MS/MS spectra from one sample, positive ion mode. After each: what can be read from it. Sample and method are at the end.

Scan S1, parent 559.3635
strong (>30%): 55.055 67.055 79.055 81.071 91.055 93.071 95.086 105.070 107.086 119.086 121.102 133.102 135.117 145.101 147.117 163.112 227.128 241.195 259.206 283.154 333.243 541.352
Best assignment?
The ion is C33H51O7+. Collision energy 27.5.
Peak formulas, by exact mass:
m/z 55.055 C4H7+
m/z 67.055 C5H7+
m/z 79.055 C6H7+
m/z 81.071 C6H9+
m/z 91.055 C7H7+
m/z 93.071 C7H9+
m/z 95.086 C7H11+
m/z 105.070 C8H9+
m/z 107.086 C8H11+
m/z 119.086 C9H11+
m/z 121.102 C9H13+
m/z 133.102 C10H13+
m/z 135.117 C10H15+
m/z 145.101 C11H13+
m/z 147.117 C11H15+
m/z 163.112 C11H15O+
m/z 227.128 C12H19O4+
m/z 241.195 C18H25+
m/z 259.206 C18H27O+
m/z 283.154 C15H23O5+
m/z 333.243 C21H33O3+
m/z 541.352 C33H49O6+ (loss of H2O)

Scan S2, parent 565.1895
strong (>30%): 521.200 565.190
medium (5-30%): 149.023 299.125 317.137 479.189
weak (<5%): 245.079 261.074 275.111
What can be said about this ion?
C25H34NaO13+; most likely C25H34O13 as [M+Na]+. No structure assigned. Collision energy 27.5.
Peak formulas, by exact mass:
m/z 149.023 C8H5O3+
m/z 261.074 C12H14NaO5+
m/z 275.111 C10H20NaO7+
m/z 299.125 C16H20NaO4+
m/z 317.137 C16H22NaO5+
m/z 479.189 C22H32NaO10+ (loss of C3H2O3)
m/z 521.200 C24H34NaO11+ (loss of CO2)
m/z 565.190 C25H34NaO13+ precursor

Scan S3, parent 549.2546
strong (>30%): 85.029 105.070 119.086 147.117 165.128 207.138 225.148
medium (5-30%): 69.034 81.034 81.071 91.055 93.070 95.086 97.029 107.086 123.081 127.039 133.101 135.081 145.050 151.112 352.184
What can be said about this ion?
The ion is C25H41O13+. Collision energy 27.5.
Peak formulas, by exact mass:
m/z 69.034 C4H5O+
m/z 81.034 C5H5O+
m/z 81.071 C6H9+
m/z 85.029 C4H5O2+
m/z 91.055 C7H7+
m/z 93.070 C7H9+
m/z 95.086 C7H11+
m/z 97.029 C5H5O2+
m/z 105.070 C8H9+
m/z 107.086 C8H11+
m/z 119.086 C9H11+
m/z 123.081 C8H11O+
m/z 127.039 C6H7O3+
m/z 133.101 C10H13+
m/z 135.081 C9H11O+
m/z 145.050 C6H9O4+
m/z 147.117 C11H15+
m/z 151.112 C10H15O+
m/z 165.128 C11H17O+
m/z 207.138 C13H19O2+
m/z 225.148 C13H21O3+

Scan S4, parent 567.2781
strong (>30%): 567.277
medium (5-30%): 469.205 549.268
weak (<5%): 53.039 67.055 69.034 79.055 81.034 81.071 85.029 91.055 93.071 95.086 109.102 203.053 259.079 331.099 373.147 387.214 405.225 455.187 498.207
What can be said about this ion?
C27H44NaO11+; most likely C27H44O11 as [M+Na]+. No structure assigned. Collision energy 27.5.
Peak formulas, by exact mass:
m/z 67.055 C5H7+
m/z 79.055 C6H7+
m/z 81.034 C5H5O+
m/z 81.071 C6H9+
m/z 85.029 C4H5O2+
m/z 93.071 C7H9+
m/z 95.086 C7H11+
m/z 109.102 C8H13+
m/z 203.053 C6H12NaO6+
m/z 259.079 C9H16NaO7+
m/z 373.147 C15H26NaO9+
m/z 387.214 C21H32NaO5+
m/z 469.205 C21H34NaO10+ (loss of C6H10O)
m/z 549.268 C27H42NaO10+ (loss of H2O)
m/z 567.277 C27H44NaO11+ precursor

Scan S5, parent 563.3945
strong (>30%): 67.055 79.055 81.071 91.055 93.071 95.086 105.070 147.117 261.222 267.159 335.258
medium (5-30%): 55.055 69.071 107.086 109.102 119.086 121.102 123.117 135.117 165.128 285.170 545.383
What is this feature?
The ion is C33H55O7+. Collision energy 27.5.
Peak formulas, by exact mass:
m/z 55.055 C4H7+
m/z 67.055 C5H7+
m/z 69.071 C5H9+
m/z 79.055 C6H7+
m/z 81.071 C6H9+
m/z 91.055 C7H7+
m/z 93.071 C7H9+
m/z 95.086 C7H11+
m/z 105.070 C8H9+
m/z 107.086 C8H11+
m/z 109.102 C8H13+
m/z 119.086 C9H11+
m/z 121.102 C9H13+
m/z 123.117 C9H15+
m/z 135.117 C10H15+
m/z 147.117 C11H15+
m/z 165.128 C11H17O+
m/z 261.222 C18H29O+
m/z 267.159 C15H23O4+
m/z 285.170 C15H25O5+
m/z 335.258 C21H35O3+
m/z 545.383 C33H53O6+ (loss of H2O)

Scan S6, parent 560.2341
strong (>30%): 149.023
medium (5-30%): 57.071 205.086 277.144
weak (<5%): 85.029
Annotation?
C25H38NO13+; most likely C25H34O13 as [M+NH4]+. No structure assigned. Collision energy 27.5.
Peak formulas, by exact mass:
m/z 57.071 C4H9+
m/z 149.023 C8H5O3+
m/z 205.086 C12H13O3+
m/z 277.144 C16H21O4+

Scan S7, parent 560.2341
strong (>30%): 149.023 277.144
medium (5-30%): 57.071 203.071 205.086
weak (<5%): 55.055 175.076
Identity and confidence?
C25H38NO13+; most likely C25H34O13 as [M+NH4]+. No structure assigned. Collision energy 27.5.
Peak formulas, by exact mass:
m/z 55.055 C4H7+
m/z 57.071 C4H9+
m/z 149.023 C8H5O3+
m/z 175.076 C11H11O2+
m/z 203.071 C12H11O3+
m/z 205.086 C12H13O3+
m/z 277.144 C16H21O4+

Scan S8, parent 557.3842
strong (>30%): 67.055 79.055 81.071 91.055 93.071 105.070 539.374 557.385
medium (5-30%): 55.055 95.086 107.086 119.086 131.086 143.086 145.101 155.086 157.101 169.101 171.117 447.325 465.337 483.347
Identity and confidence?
The ion is C34H53O6+. Collision energy 27.5.
Peak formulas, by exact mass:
m/z 55.055 C4H7+
m/z 67.055 C5H7+
m/z 79.055 C6H7+
m/z 81.071 C6H9+
m/z 91.055 C7H7+
m/z 93.071 C7H9+
m/z 95.086 C7H11+
m/z 105.070 C8H9+
m/z 107.086 C8H11+
m/z 119.086 C9H11+
m/z 131.086 C10H11+
m/z 143.086 C11H11+
m/z 145.101 C11H13+
m/z 155.086 C12H11+
m/z 157.101 C12H13+
m/z 169.101 C13H13+
m/z 171.117 C13H15+
m/z 447.325 C31H43O2+
m/z 465.337 C31H45O3+ (loss of C3H8O3)
m/z 483.347 C31H47O4+ (loss of C3H6O2)
m/z 539.374 C34H51O5+ (loss of H2O)
m/z 557.385 C34H53O6+ precursor

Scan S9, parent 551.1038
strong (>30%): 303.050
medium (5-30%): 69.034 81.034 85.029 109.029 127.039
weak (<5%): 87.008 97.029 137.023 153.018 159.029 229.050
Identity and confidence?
Level 2: Quercetin 3-O-malonylglucoside | C24H22O15 | [M+H]+ | O=C(O)CC(=O)OCC1OC(Oc2c(-c3ccc(O)c(O)c3)oc3cc(O)cc(O)c3c2=O)C(O)C(O)C1O A positional isomer or stereoisomer could give the same spectrum. (Phenylpropanoids and polyketides / Flavonoids). Collision energy 27.5.
Peak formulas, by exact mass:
m/z 69.034 C4H5O+
m/z 81.034 C5H5O+
m/z 85.029 C4H5O2+
m/z 87.008 C3H3O3+
m/z 97.029 C5H5O2+
m/z 109.029 C6H5O2+
m/z 127.039 C6H7O3+
m/z 137.023 C7H5O3+
m/z 153.018 C7H5O4+
m/z 159.029 C6H7O5+
m/z 229.050 C13H9O4+
m/z 303.050 C15H11O7+

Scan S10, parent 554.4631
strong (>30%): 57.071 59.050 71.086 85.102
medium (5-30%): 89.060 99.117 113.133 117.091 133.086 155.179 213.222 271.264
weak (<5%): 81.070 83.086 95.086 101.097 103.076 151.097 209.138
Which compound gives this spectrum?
C29H64NO8+; most likely C29H60O8 as [M+NH4]+. No structure assigned. Likely class: Organooxygen compounds. Collision energy 27.5.
Peak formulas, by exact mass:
m/z 57.071 C4H9+
m/z 59.050 C3H7O+
m/z 71.086 C5H11+
m/z 85.102 C6H13+
m/z 99.117 C7H15+
m/z 101.097 C6H13O+
m/z 113.133 C8H17+
m/z 117.091 C6H13O2+
m/z 151.097 C6H15O4+
m/z 155.179 C11H23+
m/z 213.222 C14H29O+
m/z 271.264 C17H35O2+
Possible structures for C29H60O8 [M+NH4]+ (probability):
CCCCCCCCCCCCOCC(C)OCC(C)OCC(C)OCCOCCOCCOCCO (0.24)
CCCCCCCCCCCCCOCC(C)OCC(C)OCCOCCOCCOCCOCCO (0.08)
CCCCCCCCCCCCCCOCC(C)OCCOCCOCCOCCOCCOCCO (0.06)
CCCCCCCCCCCCCCCOCCOCCOCCOCCOCCOCCOCCO (0.06)
CCCCCCCCCCCOCC(C)OCC(C)OCC(C)OCC(C)OCCOCCOCCO (in silico) (0.04)
something else (0.52)

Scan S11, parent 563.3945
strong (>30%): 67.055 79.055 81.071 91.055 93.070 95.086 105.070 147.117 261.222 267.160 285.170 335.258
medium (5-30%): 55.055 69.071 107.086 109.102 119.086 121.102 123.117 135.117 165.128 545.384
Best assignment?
The ion is C33H55O7+. Collision energy 27.5.
Peak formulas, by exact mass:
m/z 55.055 C4H7+
m/z 67.055 C5H7+
m/z 69.071 C5H9+
m/z 79.055 C6H7+
m/z 81.071 C6H9+
m/z 91.055 C7H7+
m/z 93.070 C7H9+
m/z 95.086 C7H11+
m/z 105.070 C8H9+
m/z 107.086 C8H11+
m/z 109.102 C8H13+
m/z 119.086 C9H11+
m/z 121.102 C9H13+
m/z 123.117 C9H15+
m/z 135.117 C10H15+
m/z 147.117 C11H15+
m/z 165.128 C11H17O+
m/z 261.222 C18H29O+
m/z 267.160 C15H23O4+
m/z 285.170 C15H25O5+
m/z 335.258 C21H35O3+
m/z 545.384 C33H53O6+ (loss of H2O)

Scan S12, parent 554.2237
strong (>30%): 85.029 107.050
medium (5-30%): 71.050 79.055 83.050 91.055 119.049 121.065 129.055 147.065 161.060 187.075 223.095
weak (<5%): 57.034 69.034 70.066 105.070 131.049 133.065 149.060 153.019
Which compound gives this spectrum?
C26H36NO12+; most likely C26H32O12 as [M+NH4]+. No structure assigned. Likely class: Organooxygen compounds. Collision energy 27.5.
Peak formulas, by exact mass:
m/z 57.034 C3H5O+
m/z 71.050 C4H7O+
m/z 79.055 C6H7+
m/z 83.050 C5H7O+
m/z 85.029 C4H5O2+
m/z 91.055 C7H7+
m/z 107.050 C7H7O+
m/z 119.049 C8H7O+
m/z 121.065 C8H9O+
m/z 129.055 C6H9O3+
m/z 131.049 C9H7O+
m/z 147.065 C6H11O4+
m/z 161.060 C10H9O2+
m/z 187.075 C12H11O2+

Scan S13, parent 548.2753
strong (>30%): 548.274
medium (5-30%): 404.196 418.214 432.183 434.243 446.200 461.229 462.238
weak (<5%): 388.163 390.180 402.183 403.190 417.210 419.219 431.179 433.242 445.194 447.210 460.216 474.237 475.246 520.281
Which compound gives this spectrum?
No confident match or formula. Collision energy 27.5.

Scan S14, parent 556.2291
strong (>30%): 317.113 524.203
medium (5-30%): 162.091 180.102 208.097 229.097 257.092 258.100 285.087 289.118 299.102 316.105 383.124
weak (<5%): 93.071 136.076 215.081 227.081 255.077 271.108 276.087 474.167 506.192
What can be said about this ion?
C28H34N3O9+; most likely C28H33N3O9 as [M+H]+. No structure assigned. Collision energy 27.5.
Peak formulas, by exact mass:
m/z 93.071 C7H9+
m/z 136.076 C8H10NO+
m/z 162.091 C10H12NO+
m/z 180.102 C10H14NO2+
m/z 208.097 C11H14NO3+
m/z 215.081 C12H11N2O2+
m/z 227.081 C13H11N2O2+
m/z 229.097 C13H13N2O2+
m/z 255.077 C14H11N2O3+
m/z 257.092 C14H13N2O3+
m/z 271.108 C15H15N2O3+
m/z 276.087 C14H14NO5+
m/z 285.087 C15H13N2O4+
m/z 289.118 C15H17N2O4+
m/z 299.102 C16H15N2O4+
m/z 317.113 C16H17N2O5+
m/z 383.124 C20H19N2O6+
m/z 474.167 C26H24N3O6+ (loss of C2H10O3)
m/z 506.192 C27H28N3O7+ (loss of CH6O2)
m/z 524.203 C27H30N3O8+ (loss of CH4O)

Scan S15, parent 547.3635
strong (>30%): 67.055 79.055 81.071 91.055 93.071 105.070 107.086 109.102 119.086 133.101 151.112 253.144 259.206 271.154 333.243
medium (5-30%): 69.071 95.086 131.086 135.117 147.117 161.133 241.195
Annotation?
The ion is C32H51O7+. Collision energy 27.5.
Peak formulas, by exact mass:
m/z 67.055 C5H7+
m/z 69.071 C5H9+
m/z 79.055 C6H7+
m/z 81.071 C6H9+
m/z 91.055 C7H7+
m/z 93.071 C7H9+
m/z 95.086 C7H11+
m/z 105.070 C8H9+
m/z 107.086 C8H11+
m/z 109.102 C8H13+
m/z 119.086 C9H11+
m/z 131.086 C10H11+
m/z 133.101 C10H13+
m/z 135.117 C10H15+
m/z 147.117 C11H15+
m/z 151.112 C10H15O+
m/z 161.133 C12H17+
m/z 241.195 C18H25+
m/z 253.144 C14H21O4+
m/z 259.206 C18H27O+
m/z 271.154 C14H23O5+
m/z 333.243 C21H33O3+

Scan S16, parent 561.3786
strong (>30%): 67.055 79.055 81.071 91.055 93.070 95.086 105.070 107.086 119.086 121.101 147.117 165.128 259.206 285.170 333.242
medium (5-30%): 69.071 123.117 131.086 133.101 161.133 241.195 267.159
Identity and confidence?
The ion is C33H53O7+. Collision energy 27.5.
Peak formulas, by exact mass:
m/z 67.055 C5H7+
m/z 69.071 C5H9+
m/z 79.055 C6H7+
m/z 81.071 C6H9+
m/z 91.055 C7H7+
m/z 93.070 C7H9+
m/z 95.086 C7H11+
m/z 105.070 C8H9+
m/z 107.086 C8H11+
m/z 119.086 C9H11+
m/z 121.101 C9H13+
m/z 123.117 C9H15+
m/z 131.086 C10H11+
m/z 133.101 C10H13+
m/z 147.117 C11H15+
m/z 161.133 C12H17+
m/z 165.128 C11H17O+
m/z 241.195 C18H25+
m/z 259.206 C18H27O+
m/z 267.159 C15H23O4+
m/z 285.170 C15H25O5+
m/z 333.242 C21H33O3+

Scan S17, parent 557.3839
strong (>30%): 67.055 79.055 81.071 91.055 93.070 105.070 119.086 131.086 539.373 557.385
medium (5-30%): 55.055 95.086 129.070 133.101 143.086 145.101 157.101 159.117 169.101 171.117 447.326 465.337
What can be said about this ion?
The ion is C34H53O6+. Collision energy 27.5.
Peak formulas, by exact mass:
m/z 55.055 C4H7+
m/z 67.055 C5H7+
m/z 79.055 C6H7+
m/z 81.071 C6H9+
m/z 91.055 C7H7+
m/z 93.070 C7H9+
m/z 95.086 C7H11+
m/z 105.070 C8H9+
m/z 119.086 C9H11+
m/z 129.070 C10H9+
m/z 131.086 C10H11+
m/z 133.101 C10H13+
m/z 143.086 C11H11+
m/z 145.101 C11H13+
m/z 157.101 C12H13+
m/z 159.117 C12H15+
m/z 169.101 C13H13+
m/z 171.117 C13H15+
m/z 447.326 C31H43O2+
m/z 465.337 C31H45O3+ (loss of C3H8O3)
m/z 539.373 C34H51O5+ (loss of H2O)
m/z 557.385 C34H53O6+ precursor

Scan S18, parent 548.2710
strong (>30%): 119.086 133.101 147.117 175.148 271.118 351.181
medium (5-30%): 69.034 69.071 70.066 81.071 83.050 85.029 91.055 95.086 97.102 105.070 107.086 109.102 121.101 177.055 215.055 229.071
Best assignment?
C25H42NO12+; most likely C25H38O12 as [M+NH4]+. No structure assigned. Collision energy 27.5.
Peak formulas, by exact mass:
m/z 69.034 C4H5O+
m/z 69.071 C5H9+
m/z 81.071 C6H9+
m/z 83.050 C5H7O+
m/z 85.029 C4H5O2+
m/z 91.055 C7H7+
m/z 95.086 C7H11+
m/z 97.102 C7H13+
m/z 105.070 C8H9+
m/z 107.086 C8H11+
m/z 109.102 C8H13+
m/z 119.086 C9H11+
m/z 121.101 C9H13+
m/z 133.101 C10H13+
m/z 147.117 C11H15+
m/z 175.148 C13H19+
m/z 177.055 C10H9O3+
m/z 215.055 C9H11O6+
m/z 229.071 C10H13O6+
m/z 271.118 C13H19O6+
m/z 351.181 C19H27O6+

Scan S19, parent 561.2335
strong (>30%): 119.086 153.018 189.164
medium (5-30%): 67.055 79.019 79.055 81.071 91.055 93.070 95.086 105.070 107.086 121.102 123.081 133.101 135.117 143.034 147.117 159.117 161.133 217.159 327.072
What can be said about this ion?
Best ion formula, uncertain: C29H37O11+. Collision energy 27.5.
Peak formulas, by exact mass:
m/z 67.055 C5H7+
m/z 79.019 C5H3O+
m/z 79.055 C6H7+
m/z 81.071 C6H9+
m/z 91.055 C7H7+
m/z 93.070 C7H9+
m/z 95.086 C7H11+
m/z 105.070 C8H9+
m/z 107.086 C8H11+
m/z 119.086 C9H11+
m/z 121.102 C9H13+
m/z 123.081 C8H11O+
m/z 133.101 C10H13+
m/z 135.117 C10H15+
m/z 143.034 C6H7O4+
m/z 147.117 C11H15+
m/z 153.018 C7H5O4+
m/z 159.117 C12H15+
m/z 161.133 C12H17+
m/z 189.164 C14H21+
m/z 217.159 C15H21O+
m/z 327.072 C14H15O9+

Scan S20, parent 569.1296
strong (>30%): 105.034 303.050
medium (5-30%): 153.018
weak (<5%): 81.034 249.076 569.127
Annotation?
The ion is C28H25O13+. Likely class: Flavonoids. Collision energy 27.5.
Peak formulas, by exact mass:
m/z 105.034 C7H5O+
m/z 153.018 C7H5O4+
m/z 249.076 C13H13O5+
m/z 303.050 C15H11O7+
m/z 569.127 C28H25O13+ precursor

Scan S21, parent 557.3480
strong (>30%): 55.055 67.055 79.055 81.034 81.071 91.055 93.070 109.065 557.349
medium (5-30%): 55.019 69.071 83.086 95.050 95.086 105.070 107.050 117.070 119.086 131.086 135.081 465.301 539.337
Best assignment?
The ion is C33H49O7+. Collision energy 27.5.
Peak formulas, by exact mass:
m/z 55.019 C3H3O+
m/z 55.055 C4H7+
m/z 67.055 C5H7+
m/z 69.071 C5H9+
m/z 79.055 C6H7+
m/z 81.034 C5H5O+
m/z 81.071 C6H9+
m/z 83.086 C6H11+
m/z 91.055 C7H7+
m/z 93.070 C7H9+
m/z 95.050 C6H7O+
m/z 95.086 C7H11+
m/z 105.070 C8H9+
m/z 107.050 C7H7O+
m/z 109.065 C7H9O+
m/z 117.070 C9H9+
m/z 119.086 C9H11+
m/z 131.086 C10H11+
m/z 135.081 C9H11O+
m/z 465.301 C30H41O4+ (loss of C3H8O3)
m/z 539.337 C33H47O6+ (loss of H2O)
m/z 557.349 C33H49O7+ precursor

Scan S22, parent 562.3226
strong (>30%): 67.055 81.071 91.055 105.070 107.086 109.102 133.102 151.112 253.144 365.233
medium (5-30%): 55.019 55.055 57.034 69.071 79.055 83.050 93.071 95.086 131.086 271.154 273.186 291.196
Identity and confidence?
C27H48NO11+; most likely C27H44O11 as [M+NH4]+. No structure assigned. Collision energy 27.5.
Peak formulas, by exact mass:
m/z 55.019 C3H3O+
m/z 55.055 C4H7+
m/z 57.034 C3H5O+
m/z 67.055 C5H7+
m/z 69.071 C5H9+
m/z 79.055 C6H7+
m/z 81.071 C6H9+
m/z 83.050 C5H7O+
m/z 91.055 C7H7+
m/z 93.071 C7H9+
m/z 95.086 C7H11+
m/z 105.070 C8H9+
m/z 107.086 C8H11+
m/z 109.102 C8H13+
m/z 131.086 C10H11+
m/z 133.102 C10H13+
m/z 151.112 C10H15O+
m/z 253.144 C14H21O4+
m/z 271.154 C14H23O5+
m/z 273.186 C18H25O2+
m/z 291.196 C18H27O3+
m/z 365.233 C21H33O5+

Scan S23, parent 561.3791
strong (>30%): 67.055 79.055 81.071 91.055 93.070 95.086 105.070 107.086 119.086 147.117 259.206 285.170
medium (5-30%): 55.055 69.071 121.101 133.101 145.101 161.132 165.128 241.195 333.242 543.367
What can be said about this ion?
The ion is C33H53O7+. Collision energy 27.5.
Peak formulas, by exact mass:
m/z 55.055 C4H7+
m/z 67.055 C5H7+
m/z 69.071 C5H9+
m/z 79.055 C6H7+
m/z 81.071 C6H9+
m/z 91.055 C7H7+
m/z 93.070 C7H9+
m/z 95.086 C7H11+
m/z 105.070 C8H9+
m/z 107.086 C8H11+
m/z 119.086 C9H11+
m/z 121.101 C9H13+
m/z 133.101 C10H13+
m/z 145.101 C11H13+
m/z 147.117 C11H15+
m/z 161.132 C12H17+
m/z 165.128 C11H17O+
m/z 241.195 C18H25+
m/z 259.206 C18H27O+
m/z 285.170 C15H25O5+
m/z 333.242 C21H33O3+
m/z 543.367 C33H51O6+ (loss of H2O)

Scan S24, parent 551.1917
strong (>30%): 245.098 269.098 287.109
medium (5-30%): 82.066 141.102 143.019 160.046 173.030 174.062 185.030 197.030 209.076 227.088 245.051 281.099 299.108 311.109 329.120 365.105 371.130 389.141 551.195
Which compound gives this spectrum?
Unknown. Collision energy 27.5.

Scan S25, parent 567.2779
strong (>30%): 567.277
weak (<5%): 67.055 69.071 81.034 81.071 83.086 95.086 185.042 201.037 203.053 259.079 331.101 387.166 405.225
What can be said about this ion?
C27H44NaO11+; most likely C27H44O11 as [M+Na]+. No structure assigned. Collision energy 27.5.
Peak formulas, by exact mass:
m/z 67.055 C5H7+
m/z 69.071 C5H9+
m/z 81.034 C5H5O+
m/z 81.071 C6H9+
m/z 83.086 C6H11+
m/z 95.086 C7H11+
m/z 185.042 C6H10NaO5+
m/z 201.037 C6H10NaO6+
m/z 203.053 C6H12NaO6+
m/z 259.079 C9H16NaO7+
m/z 331.101 C12H20NaO9+
m/z 387.166 C18H27O9+
m/z 405.225 C21H34NaO6+
m/z 567.277 C27H44NaO11+ precursor

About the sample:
Organism listed for the study: Calliandra haematocephala
Mass spectrometer: Q Exactive
Project: Reference metabolome of Calliandra haematocephala, several tissues, redundant spectra removed
